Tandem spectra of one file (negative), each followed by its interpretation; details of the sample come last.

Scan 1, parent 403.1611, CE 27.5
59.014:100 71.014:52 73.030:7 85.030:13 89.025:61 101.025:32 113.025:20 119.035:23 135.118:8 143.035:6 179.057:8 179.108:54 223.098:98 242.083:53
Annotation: Level 3: related to the [M-H]- ion of Hydroxytyrosol 1-O-glucoside, OCC1OC(OCCc2ccc(O)c(O)c2)C(O)C(O)C1O, with +C4H8O2 (+88.0524 Da). Ion C18H27O10-, neutral C18H28O10. Treat the relationship as a lead only.
Peaks: 59.014 C2H3O2- | 71.014 C3H3O2- | 73.030 C3H5O2- | 85.030 C4H5O2- | 89.025 C3H5O3- | 101.025 C4H5O3- | 113.025 C5H5O3- | 119.035 C4H7O4- | 143.035 C6H7O4- | 179.057 C6H11O6- | 223.098 C12H15O4-

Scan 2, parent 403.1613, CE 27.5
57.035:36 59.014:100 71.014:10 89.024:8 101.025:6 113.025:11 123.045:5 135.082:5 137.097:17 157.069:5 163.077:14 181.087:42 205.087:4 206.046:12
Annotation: Ion formula C18H27O10-; adduct and structure open. Estimated probability 0.99.
Peaks: 57.035 C3H5O- | 59.014 C2H3O2- | 71.014 C3H3O2- | 89.024 C3H5O3- | 101.025 C4H5O3- | 113.025 C5H5O3- | 123.045 C7H7O2- | 135.082 C9H11O- | 137.097 C9H13O- | 163.077 C10H11O2- | 181.087 C10H13O3- | 205.087 C12H13O3-

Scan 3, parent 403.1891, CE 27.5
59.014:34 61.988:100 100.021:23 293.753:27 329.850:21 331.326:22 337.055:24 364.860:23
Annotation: No annotation.

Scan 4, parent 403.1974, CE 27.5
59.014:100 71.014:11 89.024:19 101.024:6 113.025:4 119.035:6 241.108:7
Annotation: Ion formula C19H31O9-; adduct and structure open. Estimated probability 1.00.
Peaks: 59.014 C2H3O2- | 71.014 C3H3O2- | 89.024 C3H5O3- | 101.024 C4H5O3- | 113.025 C5H5O3- | 119.035 C4H7O4- | 241.108 C12H17O5-

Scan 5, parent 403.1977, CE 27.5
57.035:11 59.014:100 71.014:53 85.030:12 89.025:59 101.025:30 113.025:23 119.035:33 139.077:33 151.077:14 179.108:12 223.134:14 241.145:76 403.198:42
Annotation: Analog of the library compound (CC1=C(COC2OC(CO)C(O)C(O)C2O)C(C(CO)C(=O)O)CC1); mass difference +42.0470, +C3H6. So [M-H]- of C19H32O9. The link is tentative.
Peaks: 57.035 C3H5O- | 59.014 C2H3O2- | 71.014 C3H3O2- | 85.030 C4H5O2- | 89.025 C3H5O3- | 101.025 C4H5O3- | 113.025 C5H5O3- | 119.035 C4H7O4- | 223.134 C13H19O3- | 403.198 precursor

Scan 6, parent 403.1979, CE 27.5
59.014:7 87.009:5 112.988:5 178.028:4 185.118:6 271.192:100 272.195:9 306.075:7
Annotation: Ion C19H31O9-, likely [M-H]- of C19H32O9; structure open. Estimated probability 0.95.
Peaks: 59.014 C2H3O2- | 87.009 C3H3O3- | 112.988 C4HO4- | 185.118 C10H17O3- | 271.192 C15H27O4-

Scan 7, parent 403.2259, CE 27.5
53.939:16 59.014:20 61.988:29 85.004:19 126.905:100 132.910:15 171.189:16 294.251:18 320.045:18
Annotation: No confident match or formula.

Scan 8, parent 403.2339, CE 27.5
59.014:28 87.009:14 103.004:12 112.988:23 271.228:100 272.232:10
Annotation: Ion formula probably C20H35O8-. Estimated probability 0.89.
Peaks: 59.014 C2H3O2- | 87.009 C3H3O3- | 103.004 C3H3O4- | 112.988 C4HO4- | 271.228 C16H31O3-

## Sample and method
Species named by the depositors: Clematis chinensis
Acquired on: Q Exactive
Data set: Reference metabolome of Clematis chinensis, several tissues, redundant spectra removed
